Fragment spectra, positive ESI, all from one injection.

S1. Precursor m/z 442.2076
107.086 15 C8H11+
109.065 19 C7H9O+
143.107 21 C8H15O2+
241.124 17
243.138 16 C16H19O2+
245.117 16 C15H17O3+
283.133 18 C18H19O3+
287.128 19
297.149 22 C19H21O3+
299.164 15 C19H23O3+
301.144 26 C18H21O4+
311.127 15 C19H19O4+
315.123 16 C18H19O5+
315.159 27 C19H23O4+
319.154 16 C18H23O5+
325.143 25 C20H21O4+
329.139 29 C19H21O5+
333.134 17 C18H21O6+
343.154 42 C20H23O5+
347.149 30 C19H23O6+
361.128 22 C19H21O7+
361.165 55 C20H25O6+
365.160 28 C19H25O7+
371.149 30 C21H23O6+
371.187 16
375.144 21 C20H23O7+
379.137 21
379.176 34 C20H27O7+
389.160 70 C21H25O7+
389.198 22
393.158 17
406.226 17
407.130 26
407.170 100 C21H27O8+
425.186 41
442.202 23
Result: Likely formula C21H28O9 ([M+NH4]+, ion C21H32NO9+). Estimated probability 0.97. RT 5.6 min.

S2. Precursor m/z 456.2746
110.097 4
163.075 4
189.091 5 C12H13O2+
248.201 5 C16H26NO+
257.178 6
258.186 45 C17H24NO+
274.180 20 C17H24NO2+
357.170 5 C21H25O5+
375.143 5
375.182 5
385.165 4
393.151 3
402.243 12 C27H32NO2+
403.137 4
403.176 7
412.287 3
420.254 28 C27H34NO3+
421.147 6
421.187 7
438.264 100 C27H36NO4+
439.150 4
456.275 52 precursor
Result: The ion is C27H38NO5+. Estimated probability 0.91. RT 5.6 min.

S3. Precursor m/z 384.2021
117.055 22 C5H9O3+
171.117 15 C13H15+
187.112 15 C13H15O+
203.106 15 C13H15O2+
215.107 18
217.123 15 C14H17O2+
229.123 22
231.139 14 C15H19O2+
243.102 16
243.138 23 C16H19O2+
257.117 20 C16H17O3+
257.154 28 C17H21O2+
259.133 15 C16H19O3+
261.112 13
261.148 15 C16H21O3+
271.133 19 C17H19O3+
275.128 25 C16H19O4+
275.164 16 C17H23O3+
285.113 17 C17H17O4+
285.149 47 C18H21O3+
289.107 16 C16H17O5+
289.144 23 C17H21O4+
303.123 45 C17H19O5+
303.159 67 C18H23O4+
307.154 20 C17H23O5+
313.144 27 C19H21O4+
321.133 43 C17H21O6+
321.170 41 C18H25O5+
331.118 30
331.154 78 C19H23O5+
331.191 15
335.150 14 C18H23O6+
349.128 78
349.165 100 C19H25O6+
367.138 51
367.176 59 C19H27O7+
Result: Likely formula C19H26O7 ([M+NH4]+, ion C19H30NO7+). Estimated probability 0.98. RT 5.6 min.

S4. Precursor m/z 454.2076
100.112 59
107.086 19 C8H11+
111.044 21 C6H7O2+
119.085 18 C9H11+
182.154 37 C11H20NO+
189.091 17 C12H13O2+
209.165 24
210.149 62 C12H20NO2+
211.152 28
215.107 17 C14H15O2+
227.176 19
241.123 17 C16H17O2+
267.138 18
295.133 19 C19H19O3+
299.128 17
309.148 21 C20H21O3+
313.144 24 C19H21O4+
327.160 29 C20H23O4+
331.154 21 C19H23O5+
337.143 19 C21H21O4+
341.139 24 C20H21O5+
345.170 20 C20H25O5+
355.154 46 C21H23O5+
355.192 19
359.149 27 C20H23O6+
373.165 61 C21H25O6+
377.160 20 C20H25O7+
383.146 31
383.193 18
390.314 24
391.179 42
401.159 67 C22H25O7+
401.199 29
419.170 100 C22H27O8+
437.183 58
444.841 28
Result: The ion is C22H32NO9+. Estimated probability 0.97. RT 5.6 min.

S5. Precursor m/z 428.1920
99.044 19 C5H7O2+
123.081 16 C8H11O+
125.060 16 C7H9O2+
157.086 19 C8H13O3+
187.112 16 C13H15O+
217.122 14 C14H17O2+
229.123 15 C15H17O2+
245.118 14 C15H17O3+
259.133 15 C16H19O3+
269.119 15
273.112 14
273.148 15 C17H21O3+
283.133 15 C18H19O3+
285.149 14 C18H21O3+
287.128 22 C17H19O4+
301.144 29 C18H21O4+
305.139 15 C17H21O5+
315.123 21 C18H19O5+
315.160 16 C19H23O4+
319.154 23 C18H23O5+
329.138 35 C19H21O5+
329.175 32
333.134 30 C18H21O6+
347.149 56 C19H23O6+
347.186 25
351.144 21 C18H23O7+
357.133 21 C20H21O6+
357.171 24
361.128 18 C19H21O7+
365.160 42 C19H25O7+
375.143 57 C20H23O7+
375.182 42
379.136 17
393.154 100 C20H25O8+
393.193 35
411.162 42
Result: Likely formula C20H26O9 ([M+NH4]+, ion C20H30NO9+). Estimated probability 0.95. RT 5.6 min.

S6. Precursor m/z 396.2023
119.086 10 C9H11+
157.101 11 C12H13+
171.117 11 C13H15+
183.117 10 C14H15+
213.128 10 C15H17O+
215.107 11 C14H15O2+
227.143 12 C16H19O+
229.122 11 C15H17O2+
241.123 14
243.139 12 C16H19O2+
255.138 16 C17H19O2+
269.118 12 C17H17O3+
269.154 24 C18H21O2+
271.133 11 C17H19O3+
271.168 10
273.112 11
273.149 13 C17H21O3+
283.133 13 C18H19O3+
287.128 18 C17H19O4+
287.164 18 C18H23O3+
297.113 12 C18H17O4+
297.149 33 C19H21O3+
299.164 10 C19H23O3+
301.144 24 C18H21O4+
315.123 28 C18H19O5+
315.159 56 C19H23O4+
319.154 16 C18H23O5+
325.144 20 C20H21O4+
333.133 32 C18H21O6+
333.170 36 C19H25O5+
343.117 17
343.155 67 C20H23O5+
361.127 43
361.165 100 C20H25O6+
379.138 40
379.176 70 C20H27O7+
Result: Likely formula C20H26O7 ([M+NH4]+, ion C20H30NO7+). Estimated probability 0.98. RT 5.6 min.

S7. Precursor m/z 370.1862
119.086 8 C9H11+
133.101 9 C10H13+
157.101 8 C12H13+
159.117 9 C12H15+
173.096 9 C12H13O+
187.112 10 C13H15O+
201.127 8 C14H17O+
215.107 11
229.123 18 C15H17O2+
233.118 11 C14H17O3+
243.139 22 C16H19O2+
245.154 12 C16H21O2+
247.133 16 C15H19O3+
257.117 14 C16H17O3+
261.112 9 C15H17O4+
261.149 16 C16H21O3+
271.133 27 C17H19O3+
273.149 10 C17H21O3+
275.128 19 C16H19O4+
289.108 9 C16H17O5+
289.143 51 C17H21O4+
289.179 9
293.139 17 C16H21O5+
299.128 15 C18H19O4+
303.123 9 C17H19O5+
307.118 13 C16H19O6+
307.154 41 C17H23O5+
317.139 50 C18H21O5+
317.175 20
321.134 11 C17H21O6+
335.112 20
335.149 100 C18H23O6+
335.185 17
353.122 13
353.160 59 C18H25O7+
370.188 14 precursor
Result: Likely formula C18H24O7 ([M+NH4]+, ion C18H28NO7+). Estimated probability 0.99. RT 5.6 min.

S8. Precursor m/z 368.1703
133.101 10 C10H13+
157.101 11 C12H13+
171.117 13 C13H15+
187.112 11 C13H15O+
199.112 11 C14H15O+
213.128 14 C15H17O+
217.123 11 C14H17O2+
227.107 15 C15H15O2+
227.143 11 C16H19O+
229.123 11 C15H17O2+
231.138 12 C15H19O2+
241.122 17 C16H17O2+
241.159 13 C17H21O+
243.138 15 C16H19O2+
245.118 14 C15H17O3+
255.138 12 C17H19O2+
259.133 37 C16H19O3+
269.118 15 C17H17O3+
269.154 20
271.169 17
273.113 13 C16H17O4+
273.149 13 C17H21O3+
287.128 43 C17H19O4+
287.164 38
291.123 14 C16H19O5+
297.149 17
305.139 55 C17H21O5+
305.175 18
315.123 34 C18H19O5+
315.159 46
319.115 11
333.133 83 C18H21O6+
333.170 81
351.144 100 C18H23O7+
351.182 44
368.170 19 precursor
Result: Likely formula C18H22O7 ([M+NH4]+, ion C18H26NO7+). Estimated probability 0.97. RT 5.7 min.

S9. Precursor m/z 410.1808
89.060 26 C4H9O2+
107.086 13 C8H11+
119.086 19 C9H11+
127.063 23
133.086 25 C6H13O3+
140.071 13
157.101 12 C12H13+
184.097 24 C9H14NO3+
239.146 18
241.123 15 C16H17O2+
255.139 17 C17H19O2+
257.154 12 C17H21O2+
269.118 15 C17H17O3+
269.154 14 C18H21O2+
283.133 23 C18H19O3+
283.169 15 C19H23O2+
285.149 15 C18H21O3+
287.128 14 C17H19O4+
301.144 28 C18H21O4+
311.128 22 C19H19O4+
311.165 21
315.123 20 C18H19O5+
315.160 15 C19H23O4+
329.138 47 C19H21O5+
329.175 32
333.133 15 C18H21O6+
339.160 14
347.149 45 C19H23O6+
347.186 14
357.133 38 C20H21O6+
357.171 39
375.144 100 C20H23O7+
375.182 49
393.154 79 C20H25O8+
393.193 27
410.180 15 precursor
Result: The ion is C20H28NO8+. Estimated probability 0.99. RT 5.7 min.

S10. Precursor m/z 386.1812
133.101 12 C10H13+
159.117 11 C12H15+
171.117 11 C13H15+
199.112 12 C14H15O+
203.107 16 C13H15O2+
217.123 16 C14H17O2+
227.107 13 C15H15O2+
229.123 12 C15H17O2+
231.102 15
231.138 18 C15H19O2+
241.123 16 C16H17O2+
243.139 12 C16H19O2+
245.118 25 C15H17O3+
259.133 30 C16H19O3+
261.148 13 C16H21O3+
263.128 16 C15H19O4+
273.112 22 C16H17O4+
273.148 14 C17H21O3+
277.143 23 C16H21O4+
287.128 37 C17H19O4+
287.164 19
291.123 24 C16H19O5+
291.159 12 C17H23O4+
305.138 62 C17H21O5+
305.174 25
309.133 16 C16H21O6+
315.122 18
315.159 16
319.117 18 C17H19O6+
323.149 43 C17H23O6+
333.133 54 C18H21O6+
333.170 38
337.128 23 C17H21O7+
351.144 100 C18H23O7+
351.181 36
369.154 47 C18H25O8+
Result: Likely formula C18H24O8 ([M+NH4]+, ion C18H28NO8+). Estimated probability 0.97. RT 5.7 min.

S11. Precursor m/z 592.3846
122.097 11 C8H12N+
140.107 89 C8H14NO+
556.352 3
574.375 11 C33H52NO7+
592.385 100 precursor
Result: The ion is C33H54NO8+. Estimated probability 0.91. RT 5.7 min.

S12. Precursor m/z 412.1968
215.107 11 C14H15O2+
225.128 11 C16H17O+
229.123 11 C15H17O2+
243.138 15 C16H19O2+
253.123 11 C17H17O2+
257.118 12
257.154 12 C17H21O2+
269.154 11 C18H21O2+
271.133 21 C17H19O3+
285.149 24 C18H21O3+
287.164 11 C18H23O3+
289.144 15 C17H21O4+
299.128 17 C18H19O4+
303.123 11 C17H19O5+
303.159 24 C18H23O4+
313.144 34 C19H21O4+
313.180 15
315.159 10 C19H23O4+
317.139 25 C18H21O5+
331.118 12 C18H19O6+
331.154 59 C19H23O5+
331.191 11
335.149 14 C18H23O6+
341.138 18 C20H21O5+
341.176 12
349.128 14 C18H21O7+
349.165 38 C19H25O6+
359.149 60 C20H23O6+
359.187 19
363.144 13 C19H23O7+
377.122 15
377.160 100 C20H25O7+
377.197 13
395.131 10
395.171 59 C20H27O8+
412.197 12 precursor
Result: Likely formula C20H26O8 ([M+NH4]+, ion C20H30NO8+). Estimated probability 0.99. RT 5.7 min.

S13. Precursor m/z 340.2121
79.054 9 C6H7+
80.050 19 C5H6N+
81.070 8 C6H9+
91.054 11 C7H7+
93.070 9 C7H9+
95.086 5 C7H11+
96.044 6 C5H6NO+
105.070 8 C8H9+
107.086 6 C8H11+
112.076 5 C6H10NO+
117.070 8 C9H9+
119.086 9 C9H11+
120.081 8 C8H10N+
121.101 4 C9H13+
129.070 4 C10H9+
131.086 10 C10H11+
133.101 7 C10H13+
138.091 5 C8H12NO+
143.086 4 C11H11+
145.101 7 C11H13+
147.117 4 C11H15+
157.101 4 C12H13+
159.117 5 C12H15+
171.117 5 C13H15+
173.133 5 C13H17+
258.185 5 C17H24NO+
259.133 4 C16H19O3+
276.196 5 C17H26NO2+
277.144 5 C16H21O4+
286.180 14 C18H24NO2+
294.206 7 C17H28NO3+
304.191 24 C18H26NO3+
305.139 8
322.202 100 C18H28NO4+
323.149 9
340.214 8 precursor
Result: The ion is C18H30NO5+. Estimated probability 0.99. RT 5.7 min.

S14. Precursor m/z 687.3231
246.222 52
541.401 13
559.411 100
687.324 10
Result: No confident match or formula. RT 5.7 min.

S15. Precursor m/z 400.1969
129.055 15 C6H9O3+
135.080 32 C9H11O+
157.101 15 C12H13+
163.112 22 C11H15O+
165.055 18 C9H9O3+
181.086 25 C10H13O3+
203.107 19 C13H15O2+
209.081 89 C11H13O4+
231.138 17 C15H19O2+
241.123 14 C16H17O2+
245.117 45
259.134 23 C16H19O3+
263.128 48 C15H19O4+
273.112 32 C16H17O4+
273.149 28 C17H21O3+
277.144 14 C16H21O4+
287.128 23 C17H19O4+
291.123 45 C16H19O5+
291.159 20 C17H23O4+
301.144 40 C18H21O4+
301.180 15
305.139 28 C17H21O5+
319.154 64 C18H23O5+
323.149 17 C17H23O6+
329.138 25 C19H21O5+
329.175 26
333.133 17 C18H21O6+
337.128 17 C17H21O7+
337.165 38 C18H25O6+
347.149 61 C19H23O6+
347.186 39
351.144 19 C18H23O7+
365.122 17
365.159 100 C19H25O7+
365.197 56
383.170 44 C19H27O8+
Result: Likely formula C19H26O8 ([M+NH4]+, ion C19H30NO8+). Estimated probability 0.95. RT 5.7 min.

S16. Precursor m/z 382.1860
105.070 18 C8H9+
107.086 10 C8H11+
118.050 18
119.086 17 C9H11+
145.101 11 C11H13+
157.101 11 C12H13+
171.117 12 C13H15+
199.112 11 C14H15O+
213.128 12 C15H17O+
215.107 10 C14H15O2+
217.123 12 C14H17O2+
229.123 11 C15H17O2+
241.123 18 C16H17O2+
245.117 11 C15H17O3+
255.138 23 C17H19O2+
257.154 14 C17H21O2+
259.133 17 C16H19O3+
273.149 19 C17H21O3+
283.133 26 C18H19O3+
283.169 12
287.128 17 C17H19O4+
301.144 55 C18H21O4+
301.180 14
305.139 16 C17H21O5+
311.128 13 C19H19O4+
319.117 11 C17H19O6+
319.154 49 C18H23O5+
329.138 48 C19H21O5+
329.175 28
347.112 15
347.149 100 C19H23O6+
347.186 34
365.122 12
365.160 82 C19H25O7+
365.198 16
382.186 15 precursor
Result: The ion is C19H28NO7+. Estimated probability 1.00. RT 5.7 min.

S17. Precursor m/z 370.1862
119.086 9 C9H11+
157.102 9 C12H13+
159.117 9 C12H15+
171.117 9 C13H15+
187.112 11 C13H15O+
201.128 10 C14H17O+
215.107 11
217.122 9 C14H17O2+
229.123 19 C15H17O2+
231.138 9 C15H19O2+
233.117 12 C14H17O3+
243.138 20 C16H19O2+
245.154 11 C16H21O2+
247.133 16 C15H19O3+
257.118 15 C16H17O3+
261.112 10 C15H17O4+
261.148 17 C16H21O3+
271.133 27 C17H19O3+
273.149 10 C17H21O3+
275.128 24 C16H19O4+
289.144 48 C17H21O4+
293.139 18 C16H21O5+
299.128 15 C18H19O4+
299.164 9
303.121 12
307.118 13 C16H19O6+
307.154 41 C17H23O5+
317.139 51 C18H21O5+
317.175 20
321.134 13 C17H21O6+
335.112 18
335.149 100 C18H23O6+
335.185 20
353.122 14
353.160 63 C18H25O7+
370.188 15 precursor
Result: Likely formula C18H24O7 ([M+NH4]+, ion C18H28NO7+). Estimated probability 0.99. RT 5.7 min.

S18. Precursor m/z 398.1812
157.101 12 C12H13+
171.117 12 C13H15+
215.107 15 C14H15O2+
217.123 13 C14H17O2+
229.123 21 C15H17O2+
231.138 12 C15H19O2+
243.138 18 C16H19O2+
255.138 13 C17H19O2+
257.117 20 C16H17O3+
257.154 15 C17H21O2+
271.133 25 C17H19O3+
271.169 13 C18H23O2+
273.149 13 C17H21O3+
275.128 17 C16H19O4+
285.112 14 C17H17O4+
285.149 15 C18H21O3+
289.144 24 C17H21O4+
299.128 30 C18H19O4+
299.165 29
303.123 24 C17H19O5+
303.159 14 C18H23O4+
317.139 57 C18H21O5+
317.175 36
321.133 15 C17H21O6+
327.123 15 C19H19O5+
327.159 25
335.149 50 C18H23O6+
335.186 15
345.133 47 C19H21O6+
345.171 53
349.128 15 C18H21O7+
363.144 100 C19H23O7+
363.182 62
381.154 70 C19H25O8+
381.193 23
398.180 12 precursor
Result: Likely formula C19H24O8 ([M+NH4]+, ion C19H28NO8+). Estimated probability 0.98. RT 5.7 min.

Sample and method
Source given for the study: Ocean Environmental Samples
MS platform: Q Exactive
Method: Q Exactive LC-MS
Project: 220420 PlumesBlooms EnvMetabOrbi
Accession: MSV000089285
